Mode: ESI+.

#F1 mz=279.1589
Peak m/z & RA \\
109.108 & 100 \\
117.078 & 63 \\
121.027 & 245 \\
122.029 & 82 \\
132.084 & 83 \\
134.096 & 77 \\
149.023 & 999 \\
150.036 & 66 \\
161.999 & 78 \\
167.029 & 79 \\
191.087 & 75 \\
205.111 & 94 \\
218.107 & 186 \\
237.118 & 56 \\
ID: Ion C16H23O4+, likely [M+H]+ of C16H22O4; structure open. Class: Benzene and substituted derivatives. Confidence 0.91. Retention time: 9.8 min.
Assigned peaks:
  121.027 C7H5O2+
  149.023 C8H5O3+
Ranked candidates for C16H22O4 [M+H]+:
  Diisobutyl phthalate, CC(C)COC(=O)c1ccccc1C(=O)OCC(C)C, p=0.11
  Dibutyl phthalate, CCCCOC(=O)c1ccccc1C(=O)OCCCC, p=0.05
  Octyl hydrogen phthalate, CCCCCCCCOC(=O)c1ccccc1C(=O)O, p=0.03
  something else, p=0.81

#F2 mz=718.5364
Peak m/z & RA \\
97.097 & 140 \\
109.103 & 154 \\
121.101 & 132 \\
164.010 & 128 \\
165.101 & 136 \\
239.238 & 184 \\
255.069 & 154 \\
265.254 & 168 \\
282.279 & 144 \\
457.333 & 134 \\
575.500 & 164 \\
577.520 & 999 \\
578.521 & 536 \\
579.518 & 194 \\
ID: Fragments are those of a phosphatidylethanolamine. Mass fits PE 34:1, C39H76NO8P, as [M+H]+. Only the total of carbons and double bonds is known. Retention time: 10.5 min.
Assigned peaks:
  121.101 C9H13+
  164.010 C4H7NO4P+
  239.238 C16H31O+
  265.254 C18H33O+
  282.279 C18H36NO+
  575.500 C37H67O4+
  577.520 C37H69O4+
  578.521 C33H73NO4P+

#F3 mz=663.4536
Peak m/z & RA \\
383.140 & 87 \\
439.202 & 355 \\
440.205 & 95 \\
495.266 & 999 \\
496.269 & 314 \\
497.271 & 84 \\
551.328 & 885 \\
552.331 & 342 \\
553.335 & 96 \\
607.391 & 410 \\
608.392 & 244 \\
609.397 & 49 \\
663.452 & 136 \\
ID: Putatively Tris(2,4-di-tert-butylphenyl)phosphate (C42H63O4P, [M+H]+): CC(C)(C)c1ccc(OP(=O)(Oc2ccc(C(C)(C)C)cc2C(C)(C)C)Oc2ccc(C(C)(C)C)cc2C(C)(C)C)c(C(C)(C)C)c1. Compound class: Organic acids and derivatives > Organic phosphoric acids and derivatives. Retention time: 13.1 min.
Assigned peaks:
  383.140 C22H24O4P+
  439.202 C26H32O4P+
  495.266 C30H40O4P+
  551.328 C34H48O4P+
  607.391 C38H56O4P+ loss of C4H8
  663.452 C42H64O4P+ (precursor)

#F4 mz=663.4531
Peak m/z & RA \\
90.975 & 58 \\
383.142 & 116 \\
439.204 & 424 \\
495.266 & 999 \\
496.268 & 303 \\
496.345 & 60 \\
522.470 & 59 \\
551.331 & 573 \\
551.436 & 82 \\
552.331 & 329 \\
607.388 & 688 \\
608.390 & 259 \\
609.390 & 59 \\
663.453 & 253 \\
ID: Formula C42H63O4P, ion [M+H]+. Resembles Tris(2,4-di-tert-butylphenyl)phosphate (CC(C)(C)c1ccc(OP(=O)(Oc2ccc(C(C)(C)C)cc2C(C)(C)C)Oc2ccc(C(C)(C)C)cc2C(C)(C)C)c(C(C)(C)C)c1) but not peak for peak; possibly an isomer. Class: Organic phosphoric acids and derivatives. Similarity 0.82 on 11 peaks. Retention time: 9.4 min.
Assigned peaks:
  383.142 C22H24O4P+
  439.204 C26H32O4P+
  495.266 C30H40O4P+
  551.331 C34H48O4P+
  607.388 C38H56O4P+ loss of C4H8
  663.453 C42H64O4P+ (precursor)

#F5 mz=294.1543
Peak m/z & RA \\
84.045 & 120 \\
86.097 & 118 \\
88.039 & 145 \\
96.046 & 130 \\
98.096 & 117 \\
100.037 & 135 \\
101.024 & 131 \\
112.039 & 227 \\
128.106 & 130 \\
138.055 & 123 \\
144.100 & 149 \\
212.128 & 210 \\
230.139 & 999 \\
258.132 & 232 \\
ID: Ion C12H24NO7+, likely [M+H]+ of C12H23NO7; structure open. Confidence 0.91. Retention time: 0.4 min.
Assigned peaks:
  84.045 C4H6NO+
  86.097 C5H12N+
  88.039 C3H6NO2+
  98.096 C6H12N+
  101.024 C4H5O3+
  112.039 C5H6NO2+
  128.106 C7H14NO+
  138.055 C7H8NO2+
  144.100 C7H14NO2+
  212.128 C11H18NO3+ loss of CH6O4
  230.139 C11H20NO4+ loss of CH2O2 + H2O
  258.132 C12H20NO5+ loss of 2 H2O
Ranked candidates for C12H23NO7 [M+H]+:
  CC(C)(C)C(N)C(=O)OCC(=O)C(O)C(O)C(O)CO, p=0.43
  something else, p=0.57

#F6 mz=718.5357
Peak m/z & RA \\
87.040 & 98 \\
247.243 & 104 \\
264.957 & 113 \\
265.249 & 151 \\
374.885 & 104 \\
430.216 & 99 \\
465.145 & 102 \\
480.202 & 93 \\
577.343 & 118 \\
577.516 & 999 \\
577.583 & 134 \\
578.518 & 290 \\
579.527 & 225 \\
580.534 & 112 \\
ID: PE 34:1, C39H76NO8P, [M+H]+; phosphatidylethanolamine by its class-specific fragments. Only the total of carbons and double bonds is known. Retention time: 7.4 min.
Assigned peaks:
  247.243 C18H31+
  577.516 C37H69O4+

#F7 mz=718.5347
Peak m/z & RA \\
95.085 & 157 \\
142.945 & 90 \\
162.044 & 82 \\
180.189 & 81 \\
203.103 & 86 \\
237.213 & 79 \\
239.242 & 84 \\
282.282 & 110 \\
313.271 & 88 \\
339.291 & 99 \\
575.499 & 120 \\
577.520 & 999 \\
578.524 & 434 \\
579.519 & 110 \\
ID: Lipid: PE 34:1 (C39H76NO8P, [M+H]+). Retention time: 7.9 min.
Assigned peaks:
  95.085 C7H11+
  313.271 C19H37O3+
  575.499 C37H67O4+
  577.520 C37H69O4+

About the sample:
Source given for the study: Homo sapiens
Acquired on: maXis
Preparation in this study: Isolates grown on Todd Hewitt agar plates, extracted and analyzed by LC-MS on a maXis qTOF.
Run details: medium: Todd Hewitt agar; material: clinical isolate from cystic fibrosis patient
Dataset: CF Strains Todd Hewitt Agar
